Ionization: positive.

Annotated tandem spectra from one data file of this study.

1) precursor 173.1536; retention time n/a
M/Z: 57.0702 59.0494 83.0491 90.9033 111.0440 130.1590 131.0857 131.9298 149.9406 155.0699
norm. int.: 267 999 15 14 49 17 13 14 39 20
Ion C10H21O2+, likely [M+H]+ of C10H20O2; structure open. Confidence 0.97.
Peaks:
57.0702 = C4H9+ loss of C6H12O2
59.0494 = C3H7O+ loss of C7H14O
Ranked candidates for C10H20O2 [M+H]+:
Heptanal propyleneglycol acetal, CCCCCCC1OCC(C)O1, p=0.44
not listed, p=0.56

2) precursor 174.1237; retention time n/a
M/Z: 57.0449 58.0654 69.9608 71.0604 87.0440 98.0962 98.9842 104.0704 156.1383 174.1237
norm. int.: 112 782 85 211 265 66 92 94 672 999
Ion C7H16N3O2+, likely [M+H]+ of C7H15N3O2; structure open. Class: Carboxylic acids and derivatives. Confidence 0.98.
Peaks:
57.0449 = C2H5N2+ loss of C5H11NO2
58.0654 = C3H8N+ loss of C4H8N2O2
71.0604 = C3H7N2+ loss of C4H9NO2
87.0440 = C4H7O2+ loss of C3H9N3
98.0962 = C6H12N+ loss of CH4N2O2
104.0704 = C4H10NO2+ loss of C3H6N2
174.1237 = C7H16N3O2+ precursor

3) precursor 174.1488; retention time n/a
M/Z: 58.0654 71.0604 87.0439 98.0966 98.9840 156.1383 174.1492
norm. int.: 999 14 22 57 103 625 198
Ion C9H20NO2+, likely [M+H]+ of C9H19NO2; structure open. Confidence 0.84.
Peaks:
58.0654 = C3H8N+ loss of C6H12O2
98.0966 = C6H12N+ loss of C3H8O2
156.1383 = C9H18NO+ loss of H2O
174.1492 = C9H20NO2+ precursor

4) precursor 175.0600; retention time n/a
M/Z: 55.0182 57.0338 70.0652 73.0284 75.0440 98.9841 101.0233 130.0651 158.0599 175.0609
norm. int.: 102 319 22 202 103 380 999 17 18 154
Ion formula C7H11O5+; adduct and structure open. Confidence 0.92.
Peaks:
55.0182 = C3H3O+ loss of C4H8O4
57.0338 = C3H5O+ loss of C4H6O4
73.0284 = C3H5O2+ loss of C4H6O3
75.0440 = C3H7O2+ loss of C4H4O3
101.0233 = C4H5O3+ loss of C3H6O2
175.0609 = C7H11O5+ precursor
Ranked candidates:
4-(3,3-dihydroxypropoxy)-4-oxobutanoic acid, O=C(O)CCC(=O)OCCC(O)O as [M+H-H2O]+, p=0.15
4-(2,3-dihydroxypropoxy)-4-oxobutanoic acid, O=C(O)CCC(=O)OCC(O)CO as [M+H-H2O]+, p=0.12
4-oxo-4-(2-oxopropoxy)butanoic acid, CC(=O)COC(=O)CCC(=O)O as [M+H]+, p=0.04
not listed, p=0.69

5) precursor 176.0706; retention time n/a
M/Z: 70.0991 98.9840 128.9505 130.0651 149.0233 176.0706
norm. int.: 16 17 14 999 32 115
Ion C10H10NO2+, likely [M+H]+ of C10H9NO2; structure open. Confidence 0.98.
Peaks:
130.0651 = C9H8N+ loss of CH2O2
176.0706 = C10H10NO2+ precursor
Ranked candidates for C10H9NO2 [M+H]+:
Indole-3-acetic acid, O=C(O)Cc1c[nH]c2ccccc12, p=0.27
not listed, p=0.73

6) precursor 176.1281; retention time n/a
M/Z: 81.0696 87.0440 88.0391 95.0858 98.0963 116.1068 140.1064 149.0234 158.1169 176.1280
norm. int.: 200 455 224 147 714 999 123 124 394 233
Ion C8H18NO3+, likely [M+H]+ of C8H17NO3; structure open. Class: Carboxylic acids and derivatives. Confidence 0.96.
Peaks:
81.0696 = C6H9+ loss of C2H9NO3
87.0440 = C4H7O2+ loss of C4H11NO
88.0391 = C3H6NO2+ loss of C5H12O
95.0858 = C7H11+ loss of CH7NO3
98.0963 = C6H12N+ loss of C2H6O3
116.1068 = C6H14NO+ loss of C2H4O2
140.1064 = C8H14NO+ loss of 2 H2O
158.1169 = C8H16NO2+ loss of H2O
176.1280 = C8H18NO3+ precursor
Ranked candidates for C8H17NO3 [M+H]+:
CCCCC(O)C(N)CC(=O)O (in silico), p=0.05
Statine, CC(C)CC(N)C(O)CC(=O)O, p=0.05
not listed, p=0.90

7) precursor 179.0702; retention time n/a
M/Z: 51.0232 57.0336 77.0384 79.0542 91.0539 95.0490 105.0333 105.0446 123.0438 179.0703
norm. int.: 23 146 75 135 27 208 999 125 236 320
Ion formula C10H11O3+; adduct and structure open. Class: Benzene and substituted derivatives. Confidence 1.00.
Peaks:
57.0336 = C3H5O+ loss of C7H6O2
77.0384 = C6H5+ loss of C4H6O3
79.0542 = C6H7+ loss of C4H4O3
95.0490 = C6H7O+ loss of C4H4O2
105.0333 = C7H5O+ loss of C3H6O2
123.0438 = C7H7O2+ loss of C3H4O
179.0703 = C10H11O3+ precursor

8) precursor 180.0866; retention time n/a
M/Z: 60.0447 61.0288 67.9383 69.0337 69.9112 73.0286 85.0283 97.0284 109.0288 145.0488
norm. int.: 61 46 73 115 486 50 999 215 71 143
Ion formula C6H14NO5+; adduct and structure open. Class: Organooxygen compounds. Confidence 0.99.
Peaks:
60.0447 = C2H6NO+ loss of C4H8O4
61.0288 = C2H5O2+ loss of C4H9NO3
69.0337 = C4H5O+ loss of C2H9NO4
73.0286 = C3H5O2+ loss of C3H9NO3
85.0283 = C4H5O2+ loss of C2H9NO3
97.0284 = C5H5O2+ loss of CH9NO3
109.0288 = C6H5O2+ loss of H9NO3
145.0488 = C6H9O4+ loss of H2O + NH3

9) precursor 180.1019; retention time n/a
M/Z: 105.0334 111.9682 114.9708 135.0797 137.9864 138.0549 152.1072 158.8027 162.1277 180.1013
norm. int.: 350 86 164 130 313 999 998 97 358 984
Ion C10H14NO2+, likely [M+H]+ of C10H13NO2; structure open. Confidence 0.97.
Peaks:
105.0334 = C7H5O+ loss of C3H9NO
135.0797 = C9H11O+ loss of CH3NO
138.0549 = C7H8NO2+ loss of C3H6
152.1072 = C9H14NO+ loss of CO
180.1013 = C10H14NO2+ precursor
Ranked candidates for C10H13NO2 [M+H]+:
Risocaine, CCCOC(=O)c1ccc(N)cc1, p=0.11
2-ethenyl-3-oxa-1-azaspiro[4.5]dec-1-en-4-one, C=CC1=NC2(CCCCC2)C(=O)O1, p=0.03
not listed, p=0.86

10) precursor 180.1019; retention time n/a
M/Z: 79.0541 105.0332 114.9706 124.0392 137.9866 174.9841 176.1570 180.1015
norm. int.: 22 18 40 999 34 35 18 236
Ion C10H14NO2+, likely [M+H]+ of C10H13NO2; structure open. Confidence 0.95.
Peaks:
124.0392 = C6H6NO2+ loss of C4H8
180.1015 = C10H14NO2+ precursor
Ranked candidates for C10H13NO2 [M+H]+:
butyl pyridine-4-carboxylate, CCCCOC(=O)c1ccncc1, p=0.16
Butyl pyridine-2-carboxylate, CCCCOC(=O)c1ccccn1, p=0.04
not listed, p=0.80

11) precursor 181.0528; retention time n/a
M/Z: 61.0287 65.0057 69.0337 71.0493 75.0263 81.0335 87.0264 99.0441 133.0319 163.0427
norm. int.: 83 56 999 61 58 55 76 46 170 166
Ion C6H13O4S+, likely [M+H]+ of C6H12O4S; structure open. Confidence 0.86.
Peaks:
61.0287 = C2H5O2+ loss of C4H8O2S
65.0057 = CH5OS+ loss of C5H8O3
69.0337 = C4H5O+ loss of C2H8O3S
71.0493 = C4H7O+ loss of C2H6O3S
75.0263 = C3H7S+ loss of C3H6O4
81.0335 = C5H5O+ loss of CH8O3S
87.0264 = C4H7S+ loss of C2H6O4
99.0441 = C5H7O2+ loss of CH6O2S
133.0319 = C5H9O2S+ loss of CH4O2
163.0427 = C6H11O3S+ loss of H2O
Ranked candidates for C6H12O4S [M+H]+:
C[S+]([O-])C=CC(O)C(O)CO (in silico), p=0.07
5-(hydroxymethyl)-3-methylsulfanyloxolane-2,4-diol, CSC1C(O)OC(CO)C1O, p=0.04
2-(hydroxymethyl)-4-methylsulfanyloxolane-3,4-diol, CSC1(O)COC(CO)C1O, p=0.03
not listed, p=0.86

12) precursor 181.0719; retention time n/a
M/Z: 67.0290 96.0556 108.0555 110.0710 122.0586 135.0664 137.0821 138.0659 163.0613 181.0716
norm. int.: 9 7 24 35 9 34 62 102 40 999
C7H8N4O2, seen as [M+H]+. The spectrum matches Theobromine, Cn1cnc2c1c(=O)[nH]c(=O)n2C (MSI level 2). Regioisomers cannot be ruled out by MS2. Compound class: Organoheterocyclic compounds > Imidazopyrimidines.
Peaks:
67.0290 = C3H3N2+ loss of C4H6N2O2
108.0555 = C5H6N3+ loss of C2H3NO2
110.0710 = C5H8N3+ loss of C2HNO2
135.0664 = C6H7N4+ loss of CH2O2
137.0821 = C6H9N4+ loss of CO2
138.0659 = C6H8N3O+ loss of HNCO
163.0613 = C7H7N4O+ loss of H2O
181.0716 = C7H9N4O2+ precursor
